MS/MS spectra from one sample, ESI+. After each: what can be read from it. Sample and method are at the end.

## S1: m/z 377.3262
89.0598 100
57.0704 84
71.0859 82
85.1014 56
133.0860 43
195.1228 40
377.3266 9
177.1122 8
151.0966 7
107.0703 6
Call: Peaks explained: 71.0859 C5H11+, 57.0704 C4H9+. The ion is C21H45O5+. Class: Organooxygen compounds. Retention time: 5.8 min.

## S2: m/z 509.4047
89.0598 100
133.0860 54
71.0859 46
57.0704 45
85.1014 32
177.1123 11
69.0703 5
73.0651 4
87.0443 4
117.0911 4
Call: Fragment formulas: 85.1014 C6H13+, 71.0859 C5H11+, 57.0704 C4H9+. Likely formula C27H56O8 ([M+H]+, ion C27H57O8+). Class: Organooxygen compounds. Retention time: 5.8 min.
Chance of each structure for C27H56O8 [M+H]+: CCCCCCCCCCCCCOCCOCCOCCOCCOCCOCCOCCO, p=30% | CC(C)CCCCCCCCCCOCCOCCOCCOCCOCCOCCOCCO, p=10% | none of these, p=60%

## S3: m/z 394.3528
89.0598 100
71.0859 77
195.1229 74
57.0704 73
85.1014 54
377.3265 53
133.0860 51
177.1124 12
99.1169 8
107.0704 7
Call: Fragments: 195.1229 C8H19O5+, 85.1014 C6H13+, 71.0859 C5H11+, 57.0704 C4H9+. Likely formula C21H44O5 ([M+NH4]+, ion C21H48NO5+). Class: Organooxygen compounds. Retention time: 5.8 min.
Chance of each structure for C21H44O5 [M+NH4]+: 2-[2-[2-(2-tridecoxyethoxy)ethoxy]ethoxy]ethanol, CCCCCCCCCCCCCOCCOCCOCCOCCO, p=30% | 2-[2-[2-[2-(11-methyldodecoxy)ethoxy]ethoxy]ethoxy]ethanol, CC(C)CCCCCCCCCCOCCOCCOCCOCCO, p=5% | none of these, p=65%

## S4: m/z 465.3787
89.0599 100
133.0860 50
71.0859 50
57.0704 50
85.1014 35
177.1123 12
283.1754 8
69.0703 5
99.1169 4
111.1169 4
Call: Assigned ions: 283.1754 C12H27O7+, 85.1014 C6H13+, 71.0859 C5H11+, 57.0704 C4H9+. Likely formula C25H52O7 ([M+H]+, ion C25H53O7+). Class: Organooxygen compounds. Retention time: 5.8 min.
Chance of each structure for C25H52O7 [M+H]+: CCCCCCCCCCCCCOCCOCCOCCOCCOCCOCCO, p=30% | CC(C)CCCCCCCCCCOCCOCCOCCOCCOCCOCCO, p=12% | none of these, p=58%

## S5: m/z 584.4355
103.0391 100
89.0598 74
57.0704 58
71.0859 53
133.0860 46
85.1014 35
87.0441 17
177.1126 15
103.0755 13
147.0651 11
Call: Fragment formulas: 103.0391 C4H7O3+, 89.0598 C4H9O2+. Likely formula C29H58O10 ([M+NH4]+, ion C29H62NO10+). Class: Carboxylic acids and derivatives. Retention time: 5.9 min.
Chance of each structure for C29H58O10 [M+NH4]+: CCCCCCCCCCCCCOCCOCCOCCOCCOCCOCCOCCOCC(=O)O, p=50% | none of these, p=50%

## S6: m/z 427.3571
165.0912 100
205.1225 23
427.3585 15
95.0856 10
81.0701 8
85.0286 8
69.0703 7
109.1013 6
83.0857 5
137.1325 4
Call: Fragment formulas: 205.1225 C13H17O2+, 165.0912 C10H13O2+, 95.0856 C7H11+. The ion is C29H47O2+. Class: Prenol lipids. Retention time: 5.9 min.

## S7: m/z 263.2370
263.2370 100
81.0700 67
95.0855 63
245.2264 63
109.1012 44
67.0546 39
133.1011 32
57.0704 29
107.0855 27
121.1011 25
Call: Fragments: 95.0855 C7H11+, 81.0700 C6H9+. The ion is C18H31O+. Class: Fatty Acyls. Retention time: 5.9 min.

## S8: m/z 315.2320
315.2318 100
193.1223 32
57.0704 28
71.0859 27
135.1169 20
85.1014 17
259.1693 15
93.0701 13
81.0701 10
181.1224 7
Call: Main product ions: 193.1223 C12H17O2+, 57.0704 C4H9+. Likely formula C21H30O2 ([M+H]+, ion C21H31O2+). Retention time: 5.9 min.
Chance of each structure for C21H30O2 [M+H]+: delta9-Tetrahydrocannabinol, CCCCCc1cc(O)c2c(c1)OC(C)(C)C1CCC(C)=CC21, p=8% | Cannabidiol, C=C(C)C1CCC(C)=CC1c1c(O)cc(CCCCC)cc1O, p=5% | none of these, p=87%

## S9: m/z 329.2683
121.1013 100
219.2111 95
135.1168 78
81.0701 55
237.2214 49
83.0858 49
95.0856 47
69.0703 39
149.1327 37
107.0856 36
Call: Peaks explained: 219.2111 C16H27+, 135.1168 C10H15+, 121.1013 C9H13+, 81.0701 C6H9+. Likely formula C19H36O4 ([M+H]+, ion C19H37O4+). Class: Glycerolipids. Retention time: 5.9 min.

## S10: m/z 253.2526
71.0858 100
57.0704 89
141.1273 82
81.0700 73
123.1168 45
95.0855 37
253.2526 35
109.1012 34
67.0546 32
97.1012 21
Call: Fragments: 141.1273 C9H17O+, 123.1168 C9H15+, 95.0855 C7H11+, 81.0700 C6H9+, 71.0858 C5H11+, 57.0704 C4H9+. The ion is C17H33O+. Class: Fatty Acyls. Retention time: 5.9 min.

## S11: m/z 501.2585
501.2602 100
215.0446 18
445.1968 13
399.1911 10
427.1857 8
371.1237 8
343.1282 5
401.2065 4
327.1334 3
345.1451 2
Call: Not annotated. Retention time: 5.9 min.

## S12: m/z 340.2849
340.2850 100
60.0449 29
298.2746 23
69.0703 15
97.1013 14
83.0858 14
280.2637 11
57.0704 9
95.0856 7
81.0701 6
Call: Main product ions: 298.2746 C18H36NO2+, 280.2637 C18H34NO+, 97.1013 C7H13+, 83.0858 C6H11+, 69.0703 C5H9+, 60.0449 C2H6NO+. Likely formula C20H37NO3 ([M+H]+, ion C20H38NO3+). Class: Fatty Acyls. Retention time: 5.9 min.

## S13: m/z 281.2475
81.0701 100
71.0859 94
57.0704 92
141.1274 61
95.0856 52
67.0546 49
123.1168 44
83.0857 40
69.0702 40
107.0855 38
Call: Fragments: 81.0701 C6H9+, 71.0859 C5H11+, 57.0704 C4H9+. The ion is C18H33O2+. Class: Fatty Acyls. Retention time: 5.9 min.

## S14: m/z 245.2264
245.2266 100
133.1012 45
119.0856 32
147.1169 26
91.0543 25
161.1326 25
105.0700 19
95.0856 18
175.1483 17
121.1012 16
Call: Fragment formulas: 161.1326 C12H17+, 147.1169 C11H15+, 133.1012 C10H13+, 119.0856 C9H11+, 105.0700 C8H9+, 91.0543 C7H7+. The ion is C18H29+. Retention time: 5.9 min.

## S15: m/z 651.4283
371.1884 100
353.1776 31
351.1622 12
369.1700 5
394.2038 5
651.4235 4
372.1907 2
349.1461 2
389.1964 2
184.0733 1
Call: No confident match or formula. Retention time: 5.9 min.

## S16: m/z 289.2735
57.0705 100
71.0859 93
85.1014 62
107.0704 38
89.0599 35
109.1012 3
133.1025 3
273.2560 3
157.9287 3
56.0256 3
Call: Peaks explained: 107.0704 C4H11O3+, 85.1014 C6H13+, 71.0859 C5H11+, 57.0705 C4H9+. Likely formula C17H36O3 ([M+H]+, ion C17H37O3+). Class: Organooxygen compounds. Retention time: 5.9 min.
Chance of each structure for C17H36O3 [M+H]+: 2-(2-tridecoxyethoxy)ethanol, CCCCCCCCCCCCCOCCOCCO, p=27% | none of these, p=73%

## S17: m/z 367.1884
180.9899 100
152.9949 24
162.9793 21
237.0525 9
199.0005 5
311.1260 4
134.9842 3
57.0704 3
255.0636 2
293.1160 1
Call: Main product ions: 237.0525 C8H14O6P+, 180.9899 C4H6O6P+, 162.9793 C4H4O5P+, 152.9949 C3H6O5P+. Likely formula C16H31O7P ([M+H]+, ion C16H32O7P+). Class: Organic phosphonic acids and derivatives. Retention time: 5.9 min.
Chance of each structure for C16H31O7P [M+H]+: CCCCOC(=O)CC(C(=O)O)P(=O)(OCCCC)OCCCC (in silico), p=7% | CCCCOC(=O)CC(C(=O)OCCCC)P(=O)(OCC)OCC (in silico), p=5% | none of these, p=88%

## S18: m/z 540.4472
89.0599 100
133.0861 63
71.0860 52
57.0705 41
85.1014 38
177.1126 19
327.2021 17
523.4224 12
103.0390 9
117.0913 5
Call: Main product ions: 85.1014 C6H13+, 71.0860 C5H11+, 57.0705 C4H9+. Likely formula C28H58O8 ([M+NH4]+, ion C28H62NO8+). Class: Organooxygen compounds. Retention time: 6.0 min.
Chance of each structure for C28H58O8 [M+NH4]+: CCCCCCCCCCCCCCOCCOCCOCCOCCOCCOCCOCCO, p=48% | none of these, p=52%

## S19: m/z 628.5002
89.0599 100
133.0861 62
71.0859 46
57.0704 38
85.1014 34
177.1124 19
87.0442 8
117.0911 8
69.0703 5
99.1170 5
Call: Fragment formulas: 133.0861 C6H13O3+, 89.0599 C4H9O2+. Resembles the [M+NH4]+ spectrum of Polidocanol (CCCCCCCCCCCCOCCOCCOCCOCCOCCOCCOCCOCCOCCO, m/z 600.4681); the precursor differs by +C2H4. So [M+NH4]+ of C32H66O10. Most simply C2H4 more (chain two carbons longer, or two methyls), position undetermined. Retention time: 6.0 min.

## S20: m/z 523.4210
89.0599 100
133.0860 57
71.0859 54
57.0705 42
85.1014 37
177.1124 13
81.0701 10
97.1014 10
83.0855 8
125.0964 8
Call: Peaks explained: 97.1014 C7H13+, 85.1014 C6H13+, 83.0855 C6H11+, 81.0701 C6H9+, 71.0859 C5H11+, 57.0705 C4H9+. Likely formula C28H58O8 ([M+H]+, ion C28H59O8+). Class: Organooxygen compounds. Retention time: 6.0 min.
Chance of each structure for C28H58O8 [M+H]+: CCCCCCCCCCCCCCOCCOCCOCCOCCOCCOCCOCCO, p=48% | CCCCCCCCCCCC(C)COCCOCCOCCOCCOCCOCCOCCO (in silico), p=3% | none of these, p=49%

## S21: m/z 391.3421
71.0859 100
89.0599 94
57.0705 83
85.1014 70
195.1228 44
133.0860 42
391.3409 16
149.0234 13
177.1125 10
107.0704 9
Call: Main product ions: 195.1228 C8H19O5+, 107.0704 C4H11O3+, 85.1014 C6H13+, 71.0859 C5H11+, 57.0705 C4H9+. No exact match. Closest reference: 3,6,9,12-Tetraoxatetracosan-1-ol, CCCCCCCCCCCCOCCOCCOCCOCCO ([M+H]+ 363.3105), shifted by +28.0313 (+C2H4). Likely C22H46O5, observed as [M+H]+. Probably C2H4 more (chain two carbons longer, or two methyls); the site is not known. Treat the relationship as a lead only. Retention time: 6.0 min.

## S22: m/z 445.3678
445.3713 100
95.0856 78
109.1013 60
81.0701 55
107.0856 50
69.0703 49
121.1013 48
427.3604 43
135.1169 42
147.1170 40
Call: Unknown. Retention time: 6.0 min.

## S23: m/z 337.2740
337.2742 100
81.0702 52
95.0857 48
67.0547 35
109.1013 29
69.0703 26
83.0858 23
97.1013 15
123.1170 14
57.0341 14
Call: Peaks explained: 109.1013 C8H13+, 95.0857 C7H11+, 83.0858 C6H11+, 81.0702 C6H9+, 69.0703 C5H9+, 67.0547 C5H7+. The ion is C21H37O3+. Retention time: 6.0 min.

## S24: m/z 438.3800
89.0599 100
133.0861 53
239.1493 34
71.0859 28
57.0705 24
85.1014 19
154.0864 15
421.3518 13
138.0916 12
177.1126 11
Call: Assigned ions: 239.1493 C10H23O6+, 85.1014 C6H13+, 71.0859 C5H11+, 57.0705 C4H9+. Likely formula C23H48O6 ([M+NH4]+, ion C23H52NO6+). Class: Organooxygen compounds. Retention time: 6.1 min.
Chance of each structure for C23H48O6 [M+NH4]+: 2-[2-[2-[2-(2-tridecoxyethoxy)ethoxy]ethoxy]ethoxy]ethanol, CCCCCCCCCCCCCOCCOCCOCCOCCOCCO, p=49% | none of these, p=51%

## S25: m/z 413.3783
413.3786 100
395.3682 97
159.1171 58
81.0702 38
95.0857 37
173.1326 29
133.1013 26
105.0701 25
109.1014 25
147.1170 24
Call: Main product ions: 395.3682 C29H47+, 159.1171 C12H15+, 95.0857 C7H11+, 81.0702 C6H9+. The ion is C29H49O+. Class: Steroids and steroid derivatives. Retention time: 6.1 min.

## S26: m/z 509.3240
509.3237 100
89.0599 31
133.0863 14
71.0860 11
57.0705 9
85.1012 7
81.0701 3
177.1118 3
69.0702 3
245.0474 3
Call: Likely formula C30H46O5 ([M+Na]+, ion C30H46NaO5+). This ion alone may not settle the call. Retention time: 6.2 min.

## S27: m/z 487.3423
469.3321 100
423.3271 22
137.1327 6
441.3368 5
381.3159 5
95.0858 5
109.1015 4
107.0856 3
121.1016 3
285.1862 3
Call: Peaks explained: 469.3321 C30H45O4+, 441.3368 C29H45O3+, 423.3271 C29H43O2+, 137.1327 C10H17+. The ion is C30H47O5+. Retention time: 6.2 min.

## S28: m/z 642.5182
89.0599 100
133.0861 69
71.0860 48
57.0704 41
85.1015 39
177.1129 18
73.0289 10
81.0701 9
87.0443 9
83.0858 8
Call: Main product ions: 133.0861 C6H13O3+, 89.0599 C4H9O2+. Likely formula C33H68O10 ([M+NH4]+, ion C33H72NO10+). Class: Organooxygen compounds. Retention time: 6.2 min.
Chance of each structure for C33H68O10 [M+NH4]+: CCCCCCCCCCCCCCCOCCOCCOCCOCCOCCOCCOCCOCCOCCO, p=30% | none of these, p=70%

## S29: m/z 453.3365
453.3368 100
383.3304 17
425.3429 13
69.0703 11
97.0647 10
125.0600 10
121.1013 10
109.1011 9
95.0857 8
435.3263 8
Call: Assigned ions: 425.3429 C29H45O2+, 383.3304 C27H43O+, 97.0647 C6H9O+, 69.0703 C5H9+. The ion is C30H45O3+. Retention time: 6.3 min.

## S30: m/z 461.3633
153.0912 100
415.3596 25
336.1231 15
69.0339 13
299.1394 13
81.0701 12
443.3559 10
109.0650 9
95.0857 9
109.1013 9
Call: The ion is C29H49O4+. Retention time: 6.3 min.

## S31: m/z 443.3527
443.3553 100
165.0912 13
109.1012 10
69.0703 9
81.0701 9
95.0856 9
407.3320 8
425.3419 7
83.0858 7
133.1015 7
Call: No confident match or formula. Retention time: 6.3 min.

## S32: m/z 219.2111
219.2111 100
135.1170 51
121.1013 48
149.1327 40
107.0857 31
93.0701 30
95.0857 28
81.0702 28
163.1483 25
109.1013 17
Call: Fragments: 149.1327 C11H17+, 135.1170 C10H15+, 121.1013 C9H13+, 107.0857 C8H11+. The ion is C16H27+. Retention time: 6.3 min.

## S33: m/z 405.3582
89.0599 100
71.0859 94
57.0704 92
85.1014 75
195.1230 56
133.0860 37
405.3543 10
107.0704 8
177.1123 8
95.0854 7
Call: Fragment formulas: 195.1230 C8H19O5+, 107.0704 C4H11O3+, 95.0854 C7H11+, 85.1014 C6H13+, 71.0859 C5H11+, 57.0704 C4H9+. Likely formula C23H48O5 ([M+H]+, ion C23H49O5+). Class: Organooxygen compounds. Retention time: 6.3 min.
Chance of each structure for C23H48O5 [M+H]+: 2-[2-[2-(2-pentadecoxyethoxy)ethoxy]ethoxy]ethanol, CCCCCCCCCCCCCCCOCCOCCOCCOCCO, p=30% | CC(C)CCCC(C)CCCC(C)CCOCCOCCOCCOCCO, p=4% | none of these, p=66%

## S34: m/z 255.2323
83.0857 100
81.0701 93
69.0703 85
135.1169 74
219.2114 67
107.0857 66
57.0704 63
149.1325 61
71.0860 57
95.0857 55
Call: Fragment formulas: 135.1169 C10H15+, 83.0857 C6H11+, 81.0701 C6H9+, 69.0703 C5H9+. The ion is C16H31O2+. Retention time: 6.3 min.

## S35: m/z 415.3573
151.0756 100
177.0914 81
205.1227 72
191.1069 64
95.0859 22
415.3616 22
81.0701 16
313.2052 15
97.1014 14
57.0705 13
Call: Fragments: 205.1227 C13H17O2+, 191.1069 C12H15O2+, 177.0914 C11H13O2+, 151.0756 C9H11O2+, 95.0859 C7H11+, 81.0701 C6H9+. The ion is C28H47O2+. Retention time: 6.3 min.

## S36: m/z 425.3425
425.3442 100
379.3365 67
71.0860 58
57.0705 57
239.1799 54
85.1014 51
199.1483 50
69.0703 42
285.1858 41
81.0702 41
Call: Fragments: 379.3365 C28H43+, 71.0860 C5H11+, 57.0705 C4H9+. The ion is C29H45O2+. Retention time: 6.3 min.

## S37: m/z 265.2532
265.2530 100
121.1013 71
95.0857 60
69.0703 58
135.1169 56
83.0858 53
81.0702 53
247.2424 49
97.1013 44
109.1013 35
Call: Main product ions: 121.1013 C9H13+, 95.0857 C7H11+, 69.0703 C5H9+. The ion is C18H33O+. Class: Fatty Acyls. Retention time: 6.4 min.

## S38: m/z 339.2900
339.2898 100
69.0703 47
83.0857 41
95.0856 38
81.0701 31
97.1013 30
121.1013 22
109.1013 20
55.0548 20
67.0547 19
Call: Main product ions: 83.0857 C6H11+, 69.0703 C5H9+. The ion is C21H39O3+. Class: Glycerolipids. Retention time: 6.4 min.

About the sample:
Organism or sample type: Homo sapiens
MS platform: Q Exactive
Preparation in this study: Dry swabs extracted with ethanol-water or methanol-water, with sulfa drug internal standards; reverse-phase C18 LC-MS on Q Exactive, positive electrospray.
Sample metadata: time: day 33; extract: ethanol-water (9:1); material: feces swab; treatment: bacteriophage therapy with antibiotics; clinical group: Staphylococcus aureus device infection; method: C18 reverse phase, positive ESI, Q Exactive
Data set: Bacteriophage
